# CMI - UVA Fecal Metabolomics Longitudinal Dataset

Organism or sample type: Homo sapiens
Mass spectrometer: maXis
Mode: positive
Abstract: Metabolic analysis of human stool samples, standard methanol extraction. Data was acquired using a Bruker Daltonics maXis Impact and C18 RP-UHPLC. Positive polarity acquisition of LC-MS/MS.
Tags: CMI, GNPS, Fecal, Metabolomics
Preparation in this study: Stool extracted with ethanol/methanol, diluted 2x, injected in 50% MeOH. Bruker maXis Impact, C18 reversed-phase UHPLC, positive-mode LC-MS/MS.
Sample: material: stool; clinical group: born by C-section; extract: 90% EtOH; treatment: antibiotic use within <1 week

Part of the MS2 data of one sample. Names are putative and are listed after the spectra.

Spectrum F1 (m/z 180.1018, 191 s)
**top, over 60%** 180.1020 [C10H14NO2+ precursor]
**high, 25 to 60%** 105.0332 [C7H5O+] 134.0955 [C9H12N+]
**mid, 5 to 25%** 77.0378 [C6H5+] 80.0497 [C5H6N+] 99.0426 120.0812 [C8H10N+] 121.0872 162.0919 [C10H12NO+] 163.0923
Spectrum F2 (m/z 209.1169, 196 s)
**top, over 60%** 105.0332 [C7H5O+] 149.0599 [C9H9O2+]
**mid, 5 to 25%** 79.0536 [C6H7+] 95.0490 [C6H7O+] 99.0434 [C5H7O2+] 133.1002 [C10H13+] 135.1178 145.1015 [C11H13+] 153.0938 163.1123 [C11H15O+]
Spectrum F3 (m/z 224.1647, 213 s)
**top, over 60%** 134.0958 [C9H12N+] 143.1079
**high, 25 to 60%** 125.0963 [C8H13O+] 206.1545 [C13H20NO+]
**mid, 5 to 25%** 94.0647 [C6H8N+] 117.0571 135.1013 144.1123 188.1427 [C13H18N+] 224.1672
Spectrum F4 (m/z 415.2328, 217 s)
**top, over 60%** 415.2341 [C21H35O8+ precursor]
**high, 25 to 60%** 97.1003 [C7H13+] 125.0955 [C8H13O+] 189.1119 [C9H17O4+] 227.1280 [C12H19O4+]
**mid, 5 to 25%** 83.0842 107.0862 [C8H11+] 149.0584 171.1013 [C9H15O3+] 397.2256
Spectrum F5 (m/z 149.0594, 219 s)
**top, over 60%** 149.0593 [C9H9O2+ precursor]
**high, 25 to 60%** 105.0329 [C7H5O+]
**low, up to 5%** 77.0386 [C6H5+] 93.0695 [C7H9+] 95.0484 [C6H7O+] 106.0348 123.0805 128.0236 138.0464 146.9204
Spectrum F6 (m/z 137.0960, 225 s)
**top, over 60%** 137.0961 [C9H13O+ precursor]
**high, 25 to 60%** 109.1008 [C8H13+]
**mid, 5 to 25%** 81.0698 [C6H9+] 91.0526 93.0690 [C7H9+] 95.0487 [C6H7O+] 117.0578 128.0594 130.0296 134.0647
Spectrum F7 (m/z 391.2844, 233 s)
**top, over 60%** 355.2635 [C24H35O2+]
**mid, 5 to 25%** 107.0861 [C8H11+] 119.0847 [C9H11+] 131.0873 133.1014 [C10H13+] 145.1009 [C11H13+] 159.1186 213.1626 [C16H21+] 356.2681 373.2740 [C24H37O3+]
Spectrum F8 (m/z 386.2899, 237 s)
**top, over 60%** 386.2902 [C21H40NO5+ precursor]
**mid, 5 to 25%** 81.0693 [C6H9+] 83.0860 [C6H11+] 95.0860 [C7H11+] 105.0708 [C8H9+] 109.1011 [C8H13+] 183.1751 [C12H23O+]
**low, up to 5%** 121.0653 [C8H9O+] 123.1159 [C9H15+] 144.1022 [C7H14NO2+]
Spectrum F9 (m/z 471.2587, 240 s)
**top, over 60%** 227.1275 [C12H19O4+]
**high, 25 to 60%** 245.1411 261.1080 453.2499
**mid, 5 to 25%** 93.0708 [C7H9+] 107.0851 [C8H11+] 163.1156 209.1185 233.0774 283.1530 [C15H23O5+]
Spectrum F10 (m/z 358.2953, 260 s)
**top, over 60%** 85.0281 [C4H5O2+] 358.2965 [C20H40NO4+ precursor]
**mid, 5 to 25%** 163.0749 [C10H11O2+] 299.2214 [C17H31O4+]
**low, up to 5%** 86.0292 105.0336 [C7H5O+] 197.1892 [C13H25O+] 215.1943 300.2235 339.2282
Spectrum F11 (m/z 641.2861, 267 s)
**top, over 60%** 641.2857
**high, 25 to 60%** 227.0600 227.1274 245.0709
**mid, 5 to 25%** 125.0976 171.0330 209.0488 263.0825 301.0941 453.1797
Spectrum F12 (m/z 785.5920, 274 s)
**top, over 60%** 357.2794 [C24H37O2+]
**high, 25 to 60%** 358.2836
**mid, 5 to 25%** 133.1010 [C10H13+] 147.1156 163.1504 195.1375 [C12H19O2+] 201.1629 [C15H21+] 339.2727 375.2868 783.4435
Spectrum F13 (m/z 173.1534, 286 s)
**top, over 60%** 89.0598 103.0752 [C5H11O2+] 173.1544 [C10H21O2+ precursor]
**mid, 5 to 25%** 83.0840 95.0850 [C7H11+] 101.0574 103.0547 130.0564 143.9718 149.9409
Spectrum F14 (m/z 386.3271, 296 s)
**top, over 60%** 85.0276 [C4H5O2+] 386.3280 [C22H44NO4+ precursor]
**high, 25 to 60%** 84.0811 [C5H10N+]
**mid, 5 to 25%** 86.0304 130.0857 [C6H12NO2+] 215.0301 322.3065 327.2543
**low, up to 5%** 147.1143 209.1135
Spectrum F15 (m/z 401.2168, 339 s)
**top, over 60%** 187.0238 [C7H7O6+]
**high, 25 to 60%** 123.0069 141.0182 [C6H5O4+] 159.0294 [C6H7O5+] 169.0130 [C7H5O5+] 215.0185 [C8H7O7+]
**mid, 5 to 25%** 97.0274 [C5H5O2+] 113.0224 [C5H5O3+] 163.0764 243.0834
Spectrum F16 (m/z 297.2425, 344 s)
**top, over 60%** 169.1235 183.1385 [C11H19O2+] 279.2313 [C18H31O2+]
**high, 25 to 60%** 81.0697 [C6H9+] 95.0861 [C7H11+] 109.1008 [C8H13+] 137.1329 [C10H17+] 139.1128 251.2382 297.2411 [C18H33O3+ precursor]
Spectrum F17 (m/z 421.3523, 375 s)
**top, over 60%** 89.0591 133.0855 180.9902
**high, 25 to 60%** 134.9835 152.9947 237.0525 239.1496 [C10H23O6+]
**mid, 5 to 25%** 85.1007 [C6H13+] 162.9785 177.1128
Spectrum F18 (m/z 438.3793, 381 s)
**top, over 60%** 89.0592 133.0853 239.1493 [C10H23O6+]
**high, 25 to 60%** 177.1122 421.3538
**mid, 5 to 25%** 85.1016 [C6H13+] 99.1164 [C7H15+] 151.0925 195.1236 422.3610
Spectrum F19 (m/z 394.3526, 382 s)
**top, over 60%** 89.0596 195.1234 [C8H19O5+]
**high, 25 to 60%** 133.0858 151.0968 [C6H15O4+] 377.3231
**mid, 5 to 25%** 85.1014 [C6H13+] 107.0685 113.1347 123.1145 177.1113
Spectrum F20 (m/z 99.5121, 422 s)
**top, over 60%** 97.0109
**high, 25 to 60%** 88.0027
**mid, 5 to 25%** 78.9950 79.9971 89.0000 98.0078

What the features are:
F1 (180.1018): Likely formula C10H13NO2 ([M+H]+, ion C10H14NO2+). Confidence 0.90.
F2 (209.1169): Likely formula C12H16O3 ([M+H]+, ion C12H17O3+). Confidence 0.92.
F3 (224.1647): Likely formula C13H21NO2 ([M+H]+, ion C13H22NO2+). Confidence 0.94.
F4 (415.2328): Composition C21H35O8+; not identified further. Confidence 0.94.
F5 (149.0594): Composition C9H9O2+; not identified further.
Ranked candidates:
- Cinnamic acid, O=C(O)C=Cc1ccccc1 as [M+H]+: 0.12
- Vinyl benzoate, C=COC(=O)c1ccccc1 as [M+H]+: 0.08
- 2-Hydroxyethyl benzoate, O=C(OCCO)c1ccccc1 as [M+H-H2O]+: 0.05
- 2-phenyl-1,3-dioxolan-2-ol, OC1(c2ccccc2)OCCO1 as [M+H-H2O]+: 0.03
- other: 0.72
F6 (137.0960): Composition C9H13O+; not identified further.
F7 (391.2844): [M+H-H2O]+ of C24H40O5: cholic acid, CC(CCC(=O)O)C1CCC2C3C(O)CC4CC(O)CCC4(C)C3CC(O)C12C, or an isomer much like it. Likely class: Steroids and steroid derivatives.
Ranked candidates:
- 3alpha,12alpha-Dihydroxy-5beta-chol-8-en-24-oic Acid, CC(CCC(=O)O)C1CCC2C3=C(CC(O)C21C)C1(C)CCC(O)CC1CC3 as [M+H]+: 0.16
- cholic acid, CC(CCC(=O)O)C1CCC2C3C(O)CC4CC(O)CCC4(C)C3CC(O)C12C as [M+H-H2O]+: 0.10
- avicholic acid, CC(CCC(=O)O)C1C(O)CC2C3C(O)CC4CC(O)CCC4(C)C3CCC21C as [M+H-H2O]+: 0.03
- other: 0.71
F8 (386.2899): Composition C21H40NO5+; not identified further.
F9 (471.2587): Composition C24H39O9+; not identified further.
F10 (358.2953): Level 3: CAR 13:0 | C20H39NO4 | [M+H]+.
F11 (641.2861): No confident match or formula.
F12 (785.5920): Composition C48H81O8+; not identified further. Confidence 0.98.
F13 (173.1534): Likely formula C10H20O2 ([M+H]+, ion C10H21O2+). Confidence 0.94.
Ranked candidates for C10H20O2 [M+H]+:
- Capric acid, CCCCCCCCCC(=O)O: 0.39
- Methyl nonanoate, CCCCCCCCC(=O)OC: 0.22
- other: 0.39
F14 (386.3271): acylcarnitine; CAR 15:0; C22H43NO4; [M+H]+.
F15 (401.2168): Likely formula C20H32O8 ([M+H]+, ion C20H33O8+). Likely class: Carboxylic acids and derivatives. Confidence 0.96.
F16 (297.2425): Composition C18H33O3+; not identified further. Confidence 1.00.
F17 (421.3523): Likely formula C23H48O6 ([M+H]+, ion C23H49O6+). Likely class: Organooxygen compounds.
Ranked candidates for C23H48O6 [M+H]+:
- 2-[2-[2-[2-(2-tridecoxyethoxy)ethoxy]ethoxy]ethoxy]ethanol, CCCCCCCCCCCCCOCCOCCOCCOCCOCCO: 0.26
- other: 0.74
F18 (438.3793): Likely formula C23H48O6 ([M+NH4]+, ion C23H52NO6+). Likely class: Organooxygen compounds. Confidence 0.98.
Ranked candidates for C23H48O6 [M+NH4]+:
- 2-[2-[2-[2-(2-tridecoxyethoxy)ethoxy]ethoxy]ethoxy]ethanol, CCCCCCCCCCCCCOCCOCCOCCOCCOCCO: 0.30
- other: 0.70
F19 (394.3526): Likely formula C21H44O5 ([M+NH4]+, ion C21H48NO5+). Likely class: Organooxygen compounds. Confidence 0.93.
Ranked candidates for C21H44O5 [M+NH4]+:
- 2-[2-[2-(2-tridecoxyethoxy)ethoxy]ethoxy]ethanol, CCCCCCCCCCCCCOCCOCCOCCOCCO: 0.13
- 2-[2-[2-(2-tridecan-7-yloxyethoxy)ethoxy]ethoxy]ethanol, CCCCCCC(CCCCCC)OCCOCCOCCOCCO: 0.06
- CCCCCCCCCCCC(C)OCCOCCOCCOCCO (in silico): 0.04
- other: 0.77
F20 (99.5121): Not annotated.
